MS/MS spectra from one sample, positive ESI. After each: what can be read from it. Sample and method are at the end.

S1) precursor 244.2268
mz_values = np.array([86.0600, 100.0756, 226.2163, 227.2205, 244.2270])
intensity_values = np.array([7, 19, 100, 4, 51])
assignment = ["C4H8NO+", "C5H10NO+", "C14H28NO+ (H2O lost)", "", "precursor"]
Interpretation: Likely formula C14H29NO2 ([M+H]+, ion C14H30NO2+). tR 4.4 min.

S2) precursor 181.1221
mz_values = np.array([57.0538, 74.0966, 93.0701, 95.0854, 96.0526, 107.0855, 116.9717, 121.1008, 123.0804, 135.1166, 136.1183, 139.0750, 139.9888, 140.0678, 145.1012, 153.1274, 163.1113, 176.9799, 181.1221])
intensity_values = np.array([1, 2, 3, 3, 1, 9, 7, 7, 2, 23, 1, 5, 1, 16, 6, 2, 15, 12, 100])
assignment = ["", "", "C7H9+ (C4H8O2 lost)", "C7H11+ (C4H6O2 lost)", "", "C8H11+ (C3H6O2 lost)", "", "C9H13+ (C2H4O2 lost)", "C8H11O+ (C3H6O lost)", "C10H15+ (CH2O2 lost)", "", "C8H11O2+ (C3H6 lost)", "", "", "C11H13+ (2 H2O lost)", "C10H17O+ (CO lost)", "C11H15O+ (H2O lost)", "", "precursor"]
Interpretation: Ion formula C11H17O2+; adduct and structure open. Possibly formed in the source. tR 4.4 min.

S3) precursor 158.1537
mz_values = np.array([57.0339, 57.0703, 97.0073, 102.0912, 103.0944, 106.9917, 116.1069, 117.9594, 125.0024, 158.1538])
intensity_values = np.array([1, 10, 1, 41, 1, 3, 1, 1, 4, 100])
assignment = ["", "C4H9+", "", "C5H12NO+ (C4H8 lost)", "", "", "", "", "", "precursor"]
Interpretation: Likely formula C9H19NO ([M+H]+, ion C9H20NO+). tR 4.6 min.

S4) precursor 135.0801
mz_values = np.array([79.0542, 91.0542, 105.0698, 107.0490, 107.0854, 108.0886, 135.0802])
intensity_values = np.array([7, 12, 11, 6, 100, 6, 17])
assignment = ["C6H7+ (C3H4O lost)", "C7H7+ (C2H4O lost)", "C8H9+ (CH2O lost)", "C7H7O+ (C2H4 lost)", "C8H11+ (CO lost)", "", "precursor"]
Interpretation: Ion formula C9H11O+; adduct and structure open. tR 4.6 min.

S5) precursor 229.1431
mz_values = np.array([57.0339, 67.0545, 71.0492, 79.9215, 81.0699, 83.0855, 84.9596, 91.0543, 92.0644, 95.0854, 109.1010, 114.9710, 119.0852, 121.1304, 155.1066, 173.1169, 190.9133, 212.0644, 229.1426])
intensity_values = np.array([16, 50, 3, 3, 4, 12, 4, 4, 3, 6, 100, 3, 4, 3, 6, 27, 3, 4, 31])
assignment = ["C3H5O+", "C5H7+", "", "", "C6H9+", "C6H11+", "", "", "", "C7H11+", "C8H13+", "", "", "", "C9H15O2+ (C3H6O2 lost)", "C9H17O3+ (C3H4O lost)", "", "", "precursor"]
Interpretation: Likely formula C12H20O4 ([M+H]+, ion C12H21O4+). tR 4.6 min.

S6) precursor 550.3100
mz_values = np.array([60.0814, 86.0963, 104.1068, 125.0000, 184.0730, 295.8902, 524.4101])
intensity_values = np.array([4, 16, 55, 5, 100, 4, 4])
assignment = ["", "C5H12N+", "C5H14NO+", "C2H6O4P+", "C5H15NO4P+", "", ""]
Interpretation: Ion formula C26H49NO9P+; adduct and structure open. Likely class: Glycerophospholipids. tR 4.7 min.

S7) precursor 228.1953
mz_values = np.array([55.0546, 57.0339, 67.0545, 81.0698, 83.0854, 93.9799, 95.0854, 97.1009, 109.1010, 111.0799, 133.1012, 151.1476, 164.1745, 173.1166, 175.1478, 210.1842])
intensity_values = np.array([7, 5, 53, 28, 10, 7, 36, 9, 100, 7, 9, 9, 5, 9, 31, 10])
assignment = ["C4H7+", "C3H5O+", "C5H7+", "C6H9+", "C6H11+", "", "C7H11+", "C7H13+", "C8H13+", "C7H11O+", "C10H13+ (C3H13NO2 lost)", "C11H19+ (C2H7NO2 lost)", "", "", "C13H19+ (2 H2O + NH3 lost)", "C13H24NO+ (H2O lost)"]
Interpretation: Ion formula C13H26NO2+; adduct and structure open. tR 4.7 min.

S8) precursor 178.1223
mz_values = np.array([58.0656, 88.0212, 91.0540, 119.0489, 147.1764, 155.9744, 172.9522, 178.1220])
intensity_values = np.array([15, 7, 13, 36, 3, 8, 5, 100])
assignment = ["C3H8N+", "", "C7H7+ (C4H9NO lost)", "C8H7O+ (C3H9N lost)", "", "", "", "precursor"]
Interpretation: Ion formula C11H16NO+; adduct and structure open. tR 4.7 min.
Possible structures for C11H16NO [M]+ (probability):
0.17 (3-formylphenyl)methyl-trimethylazanium, C[N+](C)(C)Cc1cccc(C=O)c1
0.17 (2-formylphenyl)methyl-trimethylazanium, C[N+](C)(C)Cc1ccccc1C=O
0.16 trimethyl(phenacyl)azanium, C[N+](C)(C)CC(=O)c1ccccc1
0.04 (4-formylphenyl)methyl-trimethylazanium, C[N+](C)(C)Cc1ccc(C=O)cc1
0.46 not listed

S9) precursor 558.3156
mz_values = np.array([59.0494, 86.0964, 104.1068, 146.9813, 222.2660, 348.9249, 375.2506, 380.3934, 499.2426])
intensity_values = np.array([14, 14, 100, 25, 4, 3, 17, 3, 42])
assignment = ["C3H7O+", "C5H12N+", "C5H14NO+", "C2H5NaO4P+", "", "", "C21H36NaO4+", "", "C23H41NaO8P+ (C3H9N lost)"]
Interpretation: Likely formula C26H50NO8P ([M+Na]+, ion C26H50NNaO8P+). tR 5.0 min.

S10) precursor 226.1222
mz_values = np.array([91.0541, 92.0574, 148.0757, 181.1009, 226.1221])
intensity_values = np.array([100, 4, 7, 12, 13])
assignment = ["C7H7+", "", "C9H10NO+ (C6H6 lost)", "C14H13+ (CH3NO lost)", "precursor"]
Interpretation: Ion formula C15H16NO+; adduct and structure open. tR 5.0 min.

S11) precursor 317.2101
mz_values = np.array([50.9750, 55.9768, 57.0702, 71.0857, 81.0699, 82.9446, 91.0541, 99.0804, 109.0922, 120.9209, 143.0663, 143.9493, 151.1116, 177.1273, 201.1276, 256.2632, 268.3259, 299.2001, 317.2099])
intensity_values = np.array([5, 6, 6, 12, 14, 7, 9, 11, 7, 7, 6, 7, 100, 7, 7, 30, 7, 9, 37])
assignment = ["", "", "C4H9+", "C5H11+", "C6H9+", "", "C7H7+", "C6H11O+", "", "", "", "", "C10H15O+", "C12H17O+", "C14H17O+", "", "", "C20H27O2+ (H2O lost)", "precursor"]
Interpretation: Ion formula C20H29O3+; adduct and structure open. tR 5.1 min.
Possible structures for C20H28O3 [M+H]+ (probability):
0.10 C1C2CC3CC1CC(C2)C31OOC2(O1)C1CC3CC(C1)CC2C3
0.04 CC=CCC1C(=O)C=C(OC(=O)C2C(C=C(C)C)C2(C)C)C1C
0.86 not listed

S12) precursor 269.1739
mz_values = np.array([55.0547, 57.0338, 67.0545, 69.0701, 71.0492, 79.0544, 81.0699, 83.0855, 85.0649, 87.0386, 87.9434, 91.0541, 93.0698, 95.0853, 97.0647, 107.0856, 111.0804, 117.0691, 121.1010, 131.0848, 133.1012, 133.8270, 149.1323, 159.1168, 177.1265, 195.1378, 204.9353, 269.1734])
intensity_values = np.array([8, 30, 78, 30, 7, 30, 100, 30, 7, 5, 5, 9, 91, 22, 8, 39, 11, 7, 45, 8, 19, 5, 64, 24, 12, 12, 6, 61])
assignment = ["C4H7+", "C3H5O+", "C5H7+", "C5H9+", "C4H7O+", "C6H7+", "C6H9+", "C6H11+", "C5H9O+", "", "", "C7H7+", "C7H9+", "C7H11+", "C6H9O+", "C8H11+", "C7H11O+", "C9H9+", "C9H13+", "C10H11+", "C10H13+", "", "C11H17+", "C12H15+", "C12H17O+ (C3H8O3 lost)", "C12H19O2+ (C3H6O2 lost)", "", "precursor"]
Interpretation: Ion formula C15H25O4+; adduct and structure open. tR 5.1 min.

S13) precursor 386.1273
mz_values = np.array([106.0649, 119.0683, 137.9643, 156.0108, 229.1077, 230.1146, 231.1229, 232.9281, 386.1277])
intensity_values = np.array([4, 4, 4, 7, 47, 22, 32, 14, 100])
assignment = ["C7H8N+", "", "", "C6H6NO2S+", "C12H13N4O+", "", "C12H15N4O+", "", "precursor"]
Interpretation: Likely formula C18H19N5O3S ([M+H]+, ion C18H20N5O3S+). Likely class: Benzene and substituted derivatives. tR 5.1 min.
Possible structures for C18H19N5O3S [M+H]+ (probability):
0.11 Nc1ccc(S(=O)(=O)Nc2nc3ccccc3nc2N2CCOCC2)cc1
0.89 not listed

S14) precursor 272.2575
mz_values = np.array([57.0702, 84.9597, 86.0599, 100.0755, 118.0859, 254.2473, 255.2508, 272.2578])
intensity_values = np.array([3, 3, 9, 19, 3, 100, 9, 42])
assignment = ["", "", "C4H8NO+", "C5H10NO+", "", "C16H32NO+ (H2O lost)", "", "precursor"]
Interpretation: Likely formula C16H33NO2 ([M+H]+, ion C16H34NO2+). tR 5.2 min.
Possible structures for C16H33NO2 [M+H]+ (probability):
0.11 CCCCCCCCCCCCN1CCOC(O)C1 (in silico)
0.89 not listed

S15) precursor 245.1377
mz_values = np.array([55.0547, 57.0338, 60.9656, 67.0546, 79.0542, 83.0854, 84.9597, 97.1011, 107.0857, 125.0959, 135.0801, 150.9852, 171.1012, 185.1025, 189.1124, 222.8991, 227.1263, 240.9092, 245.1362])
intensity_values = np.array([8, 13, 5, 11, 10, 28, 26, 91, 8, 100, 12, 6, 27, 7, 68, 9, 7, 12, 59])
assignment = ["C4H7+", "C3H5O+", "", "C5H7+", "C6H7+", "C6H11+", "", "C7H13+", "C8H11+", "C8H13O+", "C9H11O+", "", "C9H15O3+ (C3H6O2 lost)", "", "C9H17O4+ (C3H4O lost)", "", "", "", "precursor"]
Interpretation: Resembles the [M+H]+ spectrum of Diethyl 2-methyl-3-oxosuccinate (CCOC(=O)C(=O)C(C)C(=O)OCC, m/z 203.0914); the precursor differs by +C3H6. Formula C12H20O5, [M+H]+. The scaffold is a hypothesis. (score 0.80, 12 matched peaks). tR 5.2 min.

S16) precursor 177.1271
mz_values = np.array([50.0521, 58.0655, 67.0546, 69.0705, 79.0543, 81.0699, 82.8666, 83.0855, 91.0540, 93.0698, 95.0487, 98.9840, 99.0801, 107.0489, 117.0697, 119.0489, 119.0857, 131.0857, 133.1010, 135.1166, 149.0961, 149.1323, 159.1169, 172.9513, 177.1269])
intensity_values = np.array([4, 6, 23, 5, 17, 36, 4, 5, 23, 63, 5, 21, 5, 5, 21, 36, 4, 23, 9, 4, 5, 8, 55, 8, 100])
assignment = ["", "", "C5H7+", "C5H9+", "C6H7+ (C6H10O lost)", "C6H9+ (C6H8O lost)", "", "C6H11+ (C6H6O lost)", "C7H7+ (C5H10O lost)", "C7H9+ (C5H8O lost)", "C6H7O+ (C6H10 lost)", "", "C6H11O+ (C6H6 lost)", "C7H7O+ (C5H10 lost)", "C9H9+ (C3H8O lost)", "C8H7O+ (C4H10 lost)", "C9H11+ (C3H6O lost)", "C10H11+ (C2H6O lost)", "C10H13+ (C2H4O lost)", "C10H15+ (C2H2O lost)", "C10H13O+ (C2H4 lost)", "C11H17+ (CO lost)", "C12H15+ (H2O lost)", "", "precursor"]
Interpretation: Ion formula C12H17O+; adduct and structure open. tR 5.2 min.

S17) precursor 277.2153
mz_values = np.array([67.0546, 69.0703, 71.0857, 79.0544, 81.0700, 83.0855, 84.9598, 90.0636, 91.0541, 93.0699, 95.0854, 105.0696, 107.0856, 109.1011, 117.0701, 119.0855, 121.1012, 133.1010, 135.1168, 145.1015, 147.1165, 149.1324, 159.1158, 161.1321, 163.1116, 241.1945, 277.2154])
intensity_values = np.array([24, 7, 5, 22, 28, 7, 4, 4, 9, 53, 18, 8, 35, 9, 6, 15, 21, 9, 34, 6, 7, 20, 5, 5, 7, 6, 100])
assignment = ["C5H7+", "C5H9+", "C5H11+", "C6H7+", "C6H9+", "C6H11+", "", "", "C7H7+", "C7H9+", "C7H11+", "C8H9+", "C8H11+", "C8H13+", "C9H9+", "C9H11+", "C9H13+", "C10H13+", "C10H15+", "C11H13+", "C11H15+", "C11H17+", "C12H15+", "C12H17+", "C11H15O+", "C18H25+ (2 H2O lost)", "precursor"]
Interpretation: Ion formula C18H29O2+; adduct and structure open. tR 5.4 min.

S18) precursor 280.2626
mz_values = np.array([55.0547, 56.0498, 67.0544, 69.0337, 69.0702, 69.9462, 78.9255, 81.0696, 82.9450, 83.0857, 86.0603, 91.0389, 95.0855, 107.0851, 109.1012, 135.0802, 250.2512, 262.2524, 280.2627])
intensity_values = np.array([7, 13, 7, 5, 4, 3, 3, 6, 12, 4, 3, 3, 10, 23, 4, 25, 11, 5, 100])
assignment = ["C4H7+", "C3H6N+", "C5H7+", "C4H5O+", "C5H9+", "", "", "C6H9+", "", "C6H11+", "C4H8NO+", "", "C7H11+", "C8H11+", "C8H13+", "C9H11O+", "", "C18H32N+ (H2O lost)", "precursor"]
Interpretation: Ion formula C18H34NO+; adduct and structure open. tR 5.5 min.

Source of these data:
Species: Mus musculus
Acquired on: Q Exactive
Preparation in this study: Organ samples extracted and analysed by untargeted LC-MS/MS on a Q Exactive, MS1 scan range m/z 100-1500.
Sample: sex: female
Project: ABX 3D Mouse Plates 22-28
